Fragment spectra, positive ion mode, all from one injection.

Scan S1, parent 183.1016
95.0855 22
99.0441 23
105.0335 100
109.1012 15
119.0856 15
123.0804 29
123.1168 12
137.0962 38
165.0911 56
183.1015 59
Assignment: Likely formula C10H14O3 ([M+H]+, ion C10H15O3+). Retention 638 s.
Peaks: 95.0855 C7H11+ (C3H4O3 lost); 99.0441 C5H7O2+ (C5H8O lost); 105.0335 C7H5O+ (C3H10O2 lost); 109.1012 C8H13+ (C2H2O3 lost); 119.0856 C9H11+ (CH2O2 + H2O lost); 123.0804 C8H11O+ (C2H4O2 lost); 137.0962 C9H13O+ (CH2O2 lost); 165.0911 C10H13O2+ (H2O lost); 183.1015 C10H15O3+ precursor

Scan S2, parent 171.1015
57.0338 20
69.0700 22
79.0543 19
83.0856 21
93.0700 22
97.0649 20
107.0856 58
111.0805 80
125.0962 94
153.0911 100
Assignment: The ion is C9H15O3+. Retention 656 s.
Peaks: 57.0338 C3H5O+; 69.0700 C5H9+; 79.0543 C6H7+ (C3H8O3 lost); 83.0856 C6H11+ (C3H4O3 lost); 93.0700 C7H9+ (C2H6O3 lost); 97.0649 C6H9O+ (C3H6O2 lost); 107.0856 C8H11+ (CH2O2 + H2O lost); 111.0805 C7H11O+ (C2H4O2 lost); 125.0962 C8H13O+ (CH2O2 lost); 153.0911 C9H13O2+ (H2O lost)

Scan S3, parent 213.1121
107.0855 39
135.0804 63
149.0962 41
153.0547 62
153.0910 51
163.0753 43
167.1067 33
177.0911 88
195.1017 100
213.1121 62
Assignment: The ion is C11H17O4+. Retention 659 s.
Peaks: 107.0855 C8H11+; 135.0804 C9H11O+ (C2H6O3 lost); 149.0962 C10H13O+ (CH2O2 + H2O lost); 153.0547 C8H9O3+ (C3H8O lost); 153.0910 C9H13O2+ (C2H4O2 lost); 163.0753 C10H11O2+ (CH6O2 lost); 167.1067 C10H15O2+ (CH2O2 lost); 177.0911 C11H13O2+ (2 H2O lost); 195.1017 C11H15O3+ (H2O lost); 213.1121 C11H17O4+ precursor

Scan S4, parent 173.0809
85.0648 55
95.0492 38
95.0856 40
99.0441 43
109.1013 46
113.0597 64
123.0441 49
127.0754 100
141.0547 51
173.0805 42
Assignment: The ion is C8H13O4+. Retention 634 s.
Peaks: 85.0648 C5H9O+ (C3H4O3 lost); 95.0492 C6H7O+ (C2H6O3 lost); 95.0856 C7H11+ (CH2O4 lost); 99.0441 C5H7O2+ (C3H6O2 lost); 113.0597 C6H9O2+ (C2H4O2 lost); 123.0441 C7H7O2+ (CH6O2 lost); 127.0754 C7H11O2+ (CH2O2 lost); 141.0547 C7H9O3+ (CH4O lost); 173.0805 C8H13O4+ precursor

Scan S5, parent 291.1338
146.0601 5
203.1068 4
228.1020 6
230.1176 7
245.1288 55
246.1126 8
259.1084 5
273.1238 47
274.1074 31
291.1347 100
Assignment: The ion is C15H19N2O4+. Retention 654 s.
Peaks: 146.0601 C9H8NO+; 203.1068 C13H15O2+ (C2H4N2O2 lost); 228.1020 C14H14NO2+ (CH5NO2 lost); 230.1176 C14H16NO2+ (CH3NO2 lost); 245.1288 C14H17N2O2+ (CH2O2 lost); 246.1126 C14H16NO3+ (CH3NO lost); 259.1084 C14H15N2O3+ (CH4O lost); 273.1238 C15H17N2O3+ (H2O lost); 274.1074 C15H16NO4+ (NH3 lost); 291.1347 C15H19N2O4+ precursor

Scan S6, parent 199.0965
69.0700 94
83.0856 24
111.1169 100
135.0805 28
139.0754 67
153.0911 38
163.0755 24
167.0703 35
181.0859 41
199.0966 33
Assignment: Likely formula C10H14O4 ([M+H]+, ion C10H15O4+). Retention 640 s.
Peaks: 69.0700 C5H9+; 83.0856 C6H11+; 111.1169 C8H15+ (C2O4 lost); 135.0805 C9H11O+ (CH2O2 + H2O lost); 139.0754 C8H11O2+ (C2H4O2 lost); 153.0911 C9H13O2+ (CH2O2 lost); 163.0755 C10H11O2+ (2 H2O lost); 167.0703 C9H11O3+ (CH4O lost); 181.0859 C10H13O3+ (H2O lost); 199.0966 C10H15O4+ precursor

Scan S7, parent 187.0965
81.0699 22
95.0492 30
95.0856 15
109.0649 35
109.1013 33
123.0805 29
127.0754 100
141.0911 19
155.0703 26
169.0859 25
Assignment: The ion is C9H15O4+. Retention 657 s.
Peaks: 81.0699 C6H9+; 95.0492 C6H7O+ (C3H8O3 lost); 95.0856 C7H11+ (C2H4O4 lost); 109.0649 C7H9O+ (C2H6O3 lost); 109.1013 C8H13+ (CH2O4 lost); 123.0805 C8H11O+ (CH2O2 + H2O lost); 127.0754 C7H11O2+ (C2H4O2 lost); 141.0911 C8H13O2+ (CH2O2 lost); 155.0703 C8H11O3+ (CH4O lost); 169.0859 C9H13O3+ (H2O lost)

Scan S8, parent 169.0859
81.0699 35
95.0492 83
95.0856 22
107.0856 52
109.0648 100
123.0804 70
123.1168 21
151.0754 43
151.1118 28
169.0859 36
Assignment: The ion is C9H13O3+. Retention 635 s.
Peaks: 81.0699 C6H9+ (C3H4O3 lost); 95.0492 C6H7O+ (C3H6O2 lost); 95.0856 C7H11+ (C2H2O3 lost); 107.0856 C8H11+ (CH2O3 lost); 109.0648 C7H9O+ (C2H4O2 lost); 123.0804 C8H11O+ (CH2O2 lost); 151.0754 C9H11O2+ (H2O lost); 169.0859 C9H13O3+ precursor

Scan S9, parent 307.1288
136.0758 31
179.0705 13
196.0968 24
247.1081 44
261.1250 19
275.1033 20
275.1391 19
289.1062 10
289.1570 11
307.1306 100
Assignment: The ion is C15H19N2O5+. Retention 640 s.
Peaks: 136.0758 C8H10NO+; 179.0705 C10H11O3+; 196.0968 C10H14NO3+; 247.1081 C13H15N2O3+ (C2H4O2 lost); 275.1033 C14H15N2O4+ (CH4O lost); 307.1306 C15H19N2O5+ precursor

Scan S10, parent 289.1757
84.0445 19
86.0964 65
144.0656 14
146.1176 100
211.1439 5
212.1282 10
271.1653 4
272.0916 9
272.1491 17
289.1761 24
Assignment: Likely formula C13H24N2O5 ([M+H]+, ion C13H25N2O5+). Retention 640 s.
Peaks: 84.0445 C4H6NO+; 86.0964 C5H12N+; 144.0656 C6H10NO3+; 146.1176 C7H16NO2+; 211.1439 C11H19N2O2+ (C2H6O3 lost); 212.1282 C11H18NO3+ (C2H7NO2 lost); 271.1653 C13H23N2O4+ (H2O lost); 272.1491 C13H22NO5+ (NH3 lost); 289.1761 C13H25N2O5+ precursor
Candidates for C13H24N2O5 [M+H]+, with the chance of each: COC(=O)C(N)CCC(=O)NC(CC(C)C)C(=O)OC (in silico) (0.13); something else (0.87)

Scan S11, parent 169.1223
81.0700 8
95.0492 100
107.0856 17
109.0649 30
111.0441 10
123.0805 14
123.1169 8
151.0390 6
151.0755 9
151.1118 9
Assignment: Likely formula C10H16O2 ([M+H]+, ion C10H17O2+). Retention 625 s.
Peaks: 81.0700 C6H9+ (C4H8O2 lost); 95.0492 C6H7O+ (C4H10O lost); 107.0856 C8H11+ (C2H6O2 lost); 109.0649 C7H9O+ (C3H8O lost); 111.0441 C6H7O2+ (C4H10 lost); 123.0805 C8H11O+ (C2H6O lost); 123.1169 C9H15+ (CH2O2 lost); 151.1118 C10H15O+ (H2O lost)
Candidates for C10H16O2 [M+H]+, with the chance of each: Massoia lactone, CCCCCC1CC=CC(=O)O1 (0.07); 4-hydroxy-2-(3-methylbutyl)cyclopent-2-en-1-one, CC(C)CCC1=CC(O)CC1=O (0.06); 8-Hydroxycarvotanacetone, CC1=CCC(C(C)(C)O)CC1=O (0.04); CC1=CC(O)C(C(C)C)CC1=O (0.03); something else (0.80)

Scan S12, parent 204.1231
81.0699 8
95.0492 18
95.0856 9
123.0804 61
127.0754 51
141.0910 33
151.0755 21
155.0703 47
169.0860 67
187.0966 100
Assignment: Likely formula C9H14O4 ([M+NH4]+, ion C9H18NO4+). Retention 639 s.
Peaks: 81.0699 C6H9+; 95.0492 C6H7O+; 95.0856 C7H11+; 123.0804 C8H11O+ (CH7NO3 lost); 127.0754 C7H11O2+ (C2H7NO2 lost); 141.0910 C8H13O2+ (CH5NO2 lost); 151.0755 C9H11O2+ (2 H2O + NH3 lost); 155.0703 C8H11O3+ (CH7NO lost); 169.0860 C9H13O3+ (H2O + NH3 lost); 187.0966 C9H15O4+ (NH3 lost)

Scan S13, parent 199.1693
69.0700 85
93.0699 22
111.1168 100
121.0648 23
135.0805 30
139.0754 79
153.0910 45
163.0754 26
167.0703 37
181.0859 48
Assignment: The ion is C12H23O2+. Retention 637 s.
Peaks: 69.0700 C5H9+; 93.0699 C7H9+; 111.1168 C8H15+ (C4H8O2 lost)

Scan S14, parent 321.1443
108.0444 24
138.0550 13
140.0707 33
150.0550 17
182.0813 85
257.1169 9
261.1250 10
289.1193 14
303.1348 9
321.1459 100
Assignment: The ion is C16H21N2O5+. Retention 641 s.
Peaks: 108.0444 C6H6NO+; 138.0550 C7H8NO2+; 140.0707 C7H10NO2+; 150.0550 C8H8NO2+; 182.0813 C9H12NO3+; 289.1193 C15H17N2O4+ (CH4O lost); 303.1348 C16H19N2O4+ (H2O lost); 321.1459 C16H21N2O5+ precursor

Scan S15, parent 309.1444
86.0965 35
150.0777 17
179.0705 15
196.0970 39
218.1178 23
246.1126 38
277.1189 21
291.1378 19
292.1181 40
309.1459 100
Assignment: Likely formula C15H20N2O5 ([M+H]+, ion C15H21N2O5+). Retention 631 s.
Peaks: 86.0965 C5H12N+; 179.0705 C10H11O3+; 196.0970 C10H14NO3+; 218.1178 C13H16NO2+ (C2H5NO3 lost); 246.1126 C14H16NO3+ (CH5NO2 lost); 277.1189 C14H17N2O4+ (CH4O lost); 292.1181 C15H18NO5+ (NH3 lost); 309.1459 C15H21N2O5+ precursor

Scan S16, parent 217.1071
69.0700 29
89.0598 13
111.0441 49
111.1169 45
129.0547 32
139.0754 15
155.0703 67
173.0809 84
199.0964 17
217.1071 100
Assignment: Ion formula probably C10H17O5+. Retention 630 s.
Peaks: 69.0700 C5H9+; 89.0598 C4H9O2+; 111.0441 C6H7O2+; 111.1169 C8H15+; 129.0547 C6H9O3+ (C4H8O2 lost); 139.0754 C8H11O2+ (C2H6O3 lost); 155.0703 C8H11O3+ (C2H6O2 lost); 173.0809 C8H13O4+ (C2H4O lost); 199.0964 C10H15O4+ (H2O lost); 217.1071 C10H17O5+ precursor

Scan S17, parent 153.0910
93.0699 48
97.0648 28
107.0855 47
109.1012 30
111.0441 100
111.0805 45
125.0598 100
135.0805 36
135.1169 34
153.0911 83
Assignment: The ion is C9H13O2+. Retention 645 s.
Peaks: 93.0699 C7H9+ (C2H4O2 lost); 97.0648 C6H9O+ (C3H4O lost); 107.0855 C8H11+ (CH2O2 lost); 109.1012 C8H13+ (CO2 lost); 111.0441 C6H7O2+ (C3H6 lost); 111.0805 C7H11O+ (C2H2O lost); 125.0598 C7H9O2+ (C2H4 lost); 135.0805 C9H11O+ (H2O lost); 153.0911 C9H13O2+ precursor

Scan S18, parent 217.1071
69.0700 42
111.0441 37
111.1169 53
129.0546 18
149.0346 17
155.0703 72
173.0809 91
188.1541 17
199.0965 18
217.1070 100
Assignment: Likely formula C10H16O5 ([M+H]+, ion C10H17O5+). Retention 651 s.
Peaks: 69.0700 C5H9+; 111.0441 C6H7O2+; 111.1169 C8H15+; 129.0546 C6H9O3+ (C4H8O2 lost); 155.0703 C8H11O3+ (C2H6O2 lost); 173.0809 C8H13O4+ (C2H4O lost); 199.0965 C10H15O4+ (H2O lost); 217.1070 C10H17O5+ precursor
Candidates, with the chance of each: Lactone G (AA-DEG), O=C1CCCCC(=O)OCCOCCO1 as [M+H]+ (0.31); bis(2-hydroxyethyl) hexanedioate, O=C(CCCCC(=O)OCCO)OCCO as [M+H-H2O]+ (0.08); something else (0.61)

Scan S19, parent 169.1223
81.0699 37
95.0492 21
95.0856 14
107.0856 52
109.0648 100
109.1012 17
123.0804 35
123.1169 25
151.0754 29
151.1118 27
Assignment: Likely formula C10H16O2 ([M+H]+, ion C10H17O2+). Retention 669 s.
Peaks: 81.0699 C6H9+ (C4H8O2 lost); 95.0492 C6H7O+ (C4H10O lost); 95.0856 C7H11+ (C3H6O2 lost); 107.0856 C8H11+ (C2H6O2 lost); 109.0648 C7H9O+ (C3H8O lost); 109.1012 C8H13+ (C2H4O2 lost); 123.0804 C8H11O+ (C2H6O lost); 123.1169 C9H15+ (CH2O2 lost); 151.1118 C10H15O+ (H2O lost)
Candidates for C10H16O2 [M+H]+, with the chance of each: diosphenol, CC1=C(O)C(=O)C(C(C)C)CC1 (0.06); Geranic acid, CC(C)=CCCC(C)=CC(=O)O (0.05); Massoia lactone, CCCCCC1CC=CC(=O)O1 (0.04); something else (0.85)

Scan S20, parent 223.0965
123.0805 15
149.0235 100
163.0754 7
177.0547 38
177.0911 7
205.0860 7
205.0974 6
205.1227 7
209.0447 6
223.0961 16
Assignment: Likely formula C12H14O4 ([M+H]+, ion C12H15O4+). Retention 641 s.
Peaks: 123.0805 C8H11O+; 149.0235 C8H5O3+ (C4H10O lost); 163.0754 C10H11O2+ (C2H4O2 lost); 177.0547 C10H9O3+ (C2H6O lost); 177.0911 C11H13O2+ (CH2O2 lost); 205.0860 C12H13O3+ (H2O lost); 223.0961 C12H15O4+ precursor
Candidates for C12H14O4 [M+H]+, with the chance of each: Diethyl phthalate, CCOC(=O)c1ccccc1C(=O)OCC (0.30); Monobutyl phthalate, CCCCOC(=O)c1ccccc1C(=O)O (0.08); something else (0.62)

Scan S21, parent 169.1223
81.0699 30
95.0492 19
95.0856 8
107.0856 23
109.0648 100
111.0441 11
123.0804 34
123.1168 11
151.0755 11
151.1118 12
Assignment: The ion is C10H17O2+. Retention 647 s.
Peaks: 81.0699 C6H9+ (C4H8O2 lost); 95.0492 C6H7O+ (C4H10O lost); 95.0856 C7H11+ (C3H6O2 lost); 107.0856 C8H11+ (C2H6O2 lost); 109.0648 C7H9O+ (C3H8O lost); 111.0441 C6H7O2+ (C4H10 lost); 123.0804 C8H11O+ (C2H6O lost); 123.1168 C9H15+ (CH2O2 lost); 151.1118 C10H15O+ (H2O lost)

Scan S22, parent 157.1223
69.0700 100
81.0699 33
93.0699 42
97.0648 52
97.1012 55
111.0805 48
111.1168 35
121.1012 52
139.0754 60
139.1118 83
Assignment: Likely formula C9H16O2 ([M+H]+, ion C9H17O2+). Retention 646 s.
Peaks: 69.0700 C5H9+ (C4H8O2 lost); 81.0699 C6H9+ (C3H8O2 lost); 93.0699 C7H9+ (C2H8O2 lost); 97.0648 C6H9O+ (C3H8O lost); 97.1012 C7H13+ (C2H4O2 lost); 111.0805 C7H11O+ (C2H6O lost); 111.1168 C8H15+ (CH2O2 lost); 121.1012 C9H13+ (2 H2O lost); 139.1118 C9H15O+ (H2O lost)
Candidates for C9H16O2 [M+H]+, with the chance of each: Hept-trans-2-en-1-yl acetate, CCCCC=CCOC(C)=O (0.03); hex-2-en-1-yl propanoate, CCCC=CCOC(=O)CC (0.03); Delta-nonalactone, CCCCC1CCCC(=O)O1 (0.03); Allyl hexanoate, C=CCOC(=O)CCCCC (0.03); something else (0.88)

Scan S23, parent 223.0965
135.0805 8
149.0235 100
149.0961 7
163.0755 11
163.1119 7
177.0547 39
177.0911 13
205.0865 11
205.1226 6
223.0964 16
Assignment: Likely formula C12H14O4 ([M+H]+, ion C12H15O4+). Retention 667 s.
Peaks: 135.0805 C9H11O+ (C3H4O3 lost); 149.0235 C8H5O3+ (C4H10O lost); 149.0961 C10H13O+ (C2H2O3 lost); 163.0755 C10H11O2+ (C2H4O2 lost); 177.0547 C10H9O3+ (C2H6O lost); 177.0911 C11H13O2+ (CH2O2 lost); 205.0865 C12H13O3+ (H2O lost); 223.0964 C12H15O4+ precursor
Candidates for C12H14O4 [M+H]+, with the chance of each: Diethyl phthalate, CCOC(=O)c1ccccc1C(=O)OCC (0.18); something else (0.82)

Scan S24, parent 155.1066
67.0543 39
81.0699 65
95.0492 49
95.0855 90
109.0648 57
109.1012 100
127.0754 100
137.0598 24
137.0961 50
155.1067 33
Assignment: The ion is C9H15O2+. Retention 645 s.
Peaks: 67.0543 C5H7+ (C4H8O2 lost); 81.0699 C6H9+ (C3H6O2 lost); 95.0492 C6H7O+ (C3H8O lost); 95.0855 C7H11+ (C2H4O2 lost); 109.0648 C7H9O+ (C2H6O lost); 109.1012 C8H13+ (CH2O2 lost); 127.0754 C7H11O2+ (C2H4 lost); 137.0961 C9H13O+ (H2O lost); 155.1067 C9H15O2+ precursor

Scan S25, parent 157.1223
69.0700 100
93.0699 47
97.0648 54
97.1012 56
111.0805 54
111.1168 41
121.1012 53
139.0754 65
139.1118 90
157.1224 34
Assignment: Likely formula C9H16O2 ([M+H]+, ion C9H17O2+). Likely class: Lactones. Retention 667 s.
Peaks: 69.0700 C5H9+ (C4H8O2 lost); 93.0699 C7H9+ (C2H8O2 lost); 97.0648 C6H9O+ (C3H8O lost); 97.1012 C7H13+ (C2H4O2 lost); 111.0805 C7H11O+ (C2H6O lost); 111.1168 C8H15+ (CH2O2 lost); 121.1012 C9H13+ (2 H2O lost); 139.1118 C9H15O+ (H2O lost); 157.1224 C9H17O2+ precursor
Candidates for C9H16O2 [M+H]+, with the chance of each: Hept-trans-2-en-1-yl acetate, CCCCC=CCOC(C)=O (0.03); hex-2-en-1-yl propanoate, CCCC=CCOC(=O)CC (0.03); Delta-nonalactone, CCCCC1CCCC(=O)O1 (0.03); Allyl hexanoate, C=CCOC(=O)CCCCC (0.03); something else (0.88)

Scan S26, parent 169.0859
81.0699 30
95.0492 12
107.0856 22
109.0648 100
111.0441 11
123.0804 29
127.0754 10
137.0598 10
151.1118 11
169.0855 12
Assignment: The ion is C9H13O3+. Retention 656 s.
Peaks: 81.0699 C6H9+ (C3H4O3 lost); 95.0492 C6H7O+ (C3H6O2 lost); 107.0856 C8H11+ (CH2O3 lost); 109.0648 C7H9O+ (C2H4O2 lost); 111.0441 C6H7O2+ (C3H6O lost); 123.0804 C8H11O+ (CH2O2 lost); 127.0754 C7H11O2+ (C2H2O lost); 137.0598 C8H9O2+ (CH4O lost); 169.0855 C9H13O3+ precursor

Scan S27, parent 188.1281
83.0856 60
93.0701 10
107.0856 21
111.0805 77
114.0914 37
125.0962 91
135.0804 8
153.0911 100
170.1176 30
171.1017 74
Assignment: The ion is C9H18NO3+. Retention 671 s.
Peaks: 83.0856 C6H11+; 93.0701 C7H9+ (C2H9NO3 lost); 107.0856 C8H11+ (CH7NO3 lost); 111.0805 C7H11O+ (C2H7NO2 lost); 125.0962 C8H13O+ (CH5NO2 lost); 135.0804 C9H11O+ (2 H2O + NH3 lost); 153.0911 C9H13O2+ (H2O + NH3 lost); 170.1176 C9H16NO2+ (H2O lost); 171.1017 C9H15O3+ (NH3 lost)

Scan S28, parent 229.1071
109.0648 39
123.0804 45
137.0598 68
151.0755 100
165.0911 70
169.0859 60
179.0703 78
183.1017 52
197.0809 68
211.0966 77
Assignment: Likely formula C11H16O5 ([M+H]+, ion C11H17O5+). Retention 669 s.
Peaks: 109.0648 C7H9O+; 123.0804 C8H11O+; 137.0598 C8H9O2+ (C3H8O3 lost); 151.0755 C9H11O2+ (C2H6O3 lost); 165.0911 C10H13O2+ (CH2O2 + H2O lost); 169.0859 C9H13O3+ (C2H4O2 lost); 179.0703 C10H11O3+ (CH6O2 lost); 183.1017 C10H15O3+ (CH2O2 lost); 197.0809 C10H13O4+ (CH4O lost); 211.0966 C11H15O4+ (H2O lost)

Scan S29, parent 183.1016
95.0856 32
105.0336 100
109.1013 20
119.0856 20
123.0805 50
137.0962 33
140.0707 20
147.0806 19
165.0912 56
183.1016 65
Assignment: Likely formula C10H14O3 ([M+H]+, ion C10H15O3+). Retention 675 s.
Peaks: 95.0856 C7H11+ (C3H4O3 lost); 105.0336 C7H5O+ (C3H10O2 lost); 109.1013 C8H13+ (C2H2O3 lost); 119.0856 C9H11+ (CH2O2 + H2O lost); 123.0805 C8H11O+ (C2H4O2 lost); 137.0962 C9H13O+ (CH2O2 lost); 147.0806 C10H11O+ (2 H2O lost); 165.0912 C10H13O2+ (H2O lost); 183.1016 C10H15O3+ precursor

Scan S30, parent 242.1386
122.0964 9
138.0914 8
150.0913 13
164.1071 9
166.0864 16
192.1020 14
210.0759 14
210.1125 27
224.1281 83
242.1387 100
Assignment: Likely formula C12H19NO4 ([M+H]+, ion C12H20NO4+). Retention 671 s.
Peaks: 122.0964 C8H12N+; 138.0914 C8H12NO+; 150.0913 C9H12NO+ (C3H8O3 lost); 164.1071 C10H14NO+ (C2H6O3 lost); 166.0864 C9H12NO2+ (C3H8O2 lost); 192.1020 C11H14NO2+ (CH6O2 lost); 210.1125 C11H16NO3+ (CH4O lost); 224.1281 C12H18NO3+ (H2O lost); 242.1387 C12H20NO4+ precursor

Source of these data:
Source given for the study: environmental samples
Study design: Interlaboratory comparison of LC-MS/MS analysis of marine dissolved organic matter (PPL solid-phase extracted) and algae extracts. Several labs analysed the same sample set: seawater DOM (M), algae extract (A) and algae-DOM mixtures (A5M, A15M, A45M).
Sample: material: algae extract 15% in marine DOM; method: laboratory 24; extract: PPL solid-phase extraction
Project: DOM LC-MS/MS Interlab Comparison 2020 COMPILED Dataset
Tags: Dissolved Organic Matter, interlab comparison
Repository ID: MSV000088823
